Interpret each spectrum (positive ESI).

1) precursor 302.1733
tall at m/z 181.0868 [C13H11N+•] 214.1211 [C14H16NO+] 284.1637 [C18H22NO2+] 302.1742 [C18H24NO3+ precursor].
medium at m/z 142.0635 [C10H8N+] 180.0800 196.1107 [C14H14N+] 212.1037 215.1242 230.1123 242.1158 [C15H16NO2+] 256.1689 [C17H22NO+] 266.1524 [C18H20NO+] 285.1667.
Identity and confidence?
The ion is C18H24NO3+. Likely class: Indoles and derivatives. Confidence 1.00. tR 269 s.

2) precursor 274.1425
tall at m/z 202.0844 [C12H12NO2+] 274.1421 [C16H20NO3+ precursor].
medium at m/z 172.0739 [C11H10NO+] 190.0857 [C11H12NO2+] 206.0784 [C11H12NO3+] 226.0872 256.1317 [C16H18NO2+].
short at m/z 144.0799 [C10H10N+] 188.0715 191.0562 [C10H9NO3+•] 203.0925 [C12H13NO2+•] 227.0865 232.0955 [C13H14NO3+] 234.9500.
Which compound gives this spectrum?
Ion C16H20NO3+, likely [M+H]+ of C16H19NO3; structure open. Confidence 0.84. tR 284 s.
Candidates, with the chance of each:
  Orijanone, COc1c(CC(=O)C(C)C)c(=O)n(C)c2ccccc12 as [M+H]+, p=19%
  COc1c(CC2OC2(C)C)c(=O)n(C)c2ccccc12 as [M+H]+, p=13%
  Edulinine, COc1c(CC(O)C(C)(C)O)c(=O)n(C)c2ccccc12 as [M+H-H2O]+, p=10%
  Lunacrine, COc1cccc2c(=O)c3c(n(C)c12)OC(C(C)C)C3 as [M+H]+, p=5%
  not listed, p=53%

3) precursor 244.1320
tall at m/z 188.0695 [C11H10NO2+] 244.1323 [C15H18NO2+ precursor].
medium at m/z 134.0596 [C8H8NO+] 189.0739.
Annotation?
Ion C15H18NO2+, likely [M+H]+ of C15H17NO2; structure open. Likely class: Quinolines and derivatives. Confidence 0.99. tR 289 s.
Candidates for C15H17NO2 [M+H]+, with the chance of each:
  Cn1c(=O)c2c(c3ccccc31)OC(C)(C)CC2, p=20%
  not listed, p=80%

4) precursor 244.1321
tall at m/z 188.0694 [C11H10NO2+] 244.1316 [C15H18NO2+ precursor].
medium at m/z 134.0592 [C8H8NO+] 189.0727.
What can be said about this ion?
Ion C15H18NO2+, likely [M+H]+ of C15H17NO2; structure open. Likely class: Quinolines and derivatives. Confidence 0.99. tR 291 s.
Candidates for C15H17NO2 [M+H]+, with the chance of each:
  Cn1c(=O)c2c(c3ccccc31)OC(C)(C)CC2, p=20%
  not listed, p=80%

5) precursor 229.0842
tall at m/z 229.0845 [C14H13O3+ precursor].
medium at m/z 175.0380 [C10H7O3+] 187.0378 [C11H7O3+] 213.0533 [C13H9O3+].
short at m/z 131.0489 [C9H7O+] 132.0577 135.0069 170.0702 [C12H10O+•] 173.0933 178.9408 183.0789 [C13H11O+] 197.0545 211.0755 [C14H11O2+] 214.0532.
What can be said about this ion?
The ion is C14H13O3+. Confidence 1.00. tR 296 s.
Candidates, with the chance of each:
  Marmesin, CC(C)(O)C1Cc2cc3ccc(=O)oc3cc2O1 as [M+H-H2O]+, p=10%
  Seselin, CC1(C)C=Cc2c(ccc3ccc(=O)oc23)O1 as [M+H]+, p=8%
  not listed, p=82%

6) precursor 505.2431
tall at m/z 341.2075 [C22H29O3+] 369.2019 [C23H29O4+] 385.2001 [C23H29O5+] 443.2469 487.2316 [C27H35O8+] 505.2423 [C27H37O9+ precursor].
medium at m/z 161.0590 [C10H9O2+] 245.1176 309.1450 [C20H21O3+] 323.2003 [C22H27O2+] 349.1768 367.1897 [C23H27O4+] 386.2055 413.1980.
Annotation?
Ion C27H37O9+, likely [M+H]+ of C27H36O9; structure open. Confidence 0.94. tR 303 s.

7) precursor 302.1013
tall at m/z 259.0928 [C15H15O4+] 272.0549 [C14H10NO5+] 287.0757 [C15H13NO5+•] 302.1027 [C16H16NO5+ precursor].
medium at m/z 116.9792 197.0876 201.0426 229.0308 251.9394 260.1017 267.1298 282.1018 288.0766 295.1032.
What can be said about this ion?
The ion is C16H16NO5+. Confidence 0.97. tR 304 s.

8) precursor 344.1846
tall at m/z 242.1157 [C15H16NO2+] 344.1844 [C20H26NO4+ precursor].
medium at m/z 188.0693 [C11H10NO2+] 200.0686 [C12H10NO2+] 243.1223 259.0944 [C15H15O4+] 260.1256 [C15H18NO3+].
short at m/z 227.0915.
What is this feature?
The ion is C20H26NO4+. Likely class: Quinolines and derivatives. Confidence 1.00. tR 330 s.

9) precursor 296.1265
tall at m/z 184.1097 [C13H14N+] 263.0906 [C17H13NO2+•] 278.1157 [C18H16NO2+] 296.1237 [C18H18NO3+ precursor].
medium at m/z 113.0217 [C5H5O3+] 140.9357 167.0750 169.0885 195.0613 207.1078 235.0978 [C16H13NO+•] 264.0912 279.1228 [C18H17NO2+•] 284.0943.
Annotation?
Ion C18H18NO3+, likely [M+H]+ of C18H17NO3; structure open. Confidence 0.79. tR 340 s.

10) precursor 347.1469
tall at m/z 227.0681 [C14H11O3+] 245.0789 [C14H13O4+] 329.1358 [C19H21O5+].
medium at m/z 85.0650 [C5H9O+] 175.0367 [C10H7O3+] 199.0728 [C13H11O2+] 217.0849 [C13H13O3+] 228.0704 246.0851 303.0494 325.1038 330.1386 347.1498 [C19H23O6+ precursor].
short at m/z 187.0428.
Identity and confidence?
Ion C19H23O6+, likely [M+H]+ of C19H22O6; structure open. Likely class: Coumarins and derivatives. Confidence 0.98. tR 353 s.
Candidates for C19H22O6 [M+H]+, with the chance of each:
  CC(C)CC(=O)OC1C(O)c2c(ccc3ccc(=O)oc23)OC1(C)C, p=47%
  CCC(C)C(=O)OC1C(O)c2c(ccc3ccc(=O)oc23)OC1(C)C, p=8%
  CC(C)CC(=O)OC1c2c(ccc3ccc(=O)oc23)OC(C)(C)C1O, p=3%
  not listed, p=42%

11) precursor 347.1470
tall at m/z 227.0696 [C14H11O3+] 245.0796 [C14H13O4+] 329.1357 [C19H21O5+].
medium at m/z 85.0626 175.0381 [C10H7O3+] 203.0340 [C11H7O4+] 203.0668 246.0834 325.0992 330.1411 347.1490 [C19H23O6+ precursor].
short at m/z 217.0859 [C13H13O3+].
Best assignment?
Ion C19H23O6+, likely [M+H]+ of C19H22O6; structure open. Likely class: Coumarins and derivatives. Confidence 1.00. tR 355 s.
Candidates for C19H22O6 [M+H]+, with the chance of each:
  CC(C)CC(=O)OC1C(O)c2c(ccc3ccc(=O)oc23)OC1(C)C, p=47%
  CCC(C)C(=O)OC1C(O)c2c(ccc3ccc(=O)oc23)OC1(C)C, p=8%
  CC(C)CC(=O)OC1c2c(ccc3ccc(=O)oc23)OC(C)(C)C1O, p=3%
  not listed, p=42%

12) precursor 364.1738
tall at m/z 227.0699 245.0790 [C14H13O4+] 329.1374 [C19H21O5+] 347.1476 [C19H23O6+].
medium at m/z 175.0397 203.0336 [C11H7O4+] 228.0729 246.0824 330.1417 348.1504.
short at m/z 217.0862 331.1020 340.1065.
Best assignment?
The ion is C19H26NO6+. Likely class: Coumarins and derivatives. Confidence 1.00. tR 355 s.

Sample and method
Organism or sample type: Citrus sinensis
Mass spectrometer: maXis 4G
Preparation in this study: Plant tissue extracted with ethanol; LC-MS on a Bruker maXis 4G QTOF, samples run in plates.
Hlb disease rating: 3
Health: Sick
Material: Roots
Genotype: rootstock: Sour Orange
Strain: Parson Brown
Dataset: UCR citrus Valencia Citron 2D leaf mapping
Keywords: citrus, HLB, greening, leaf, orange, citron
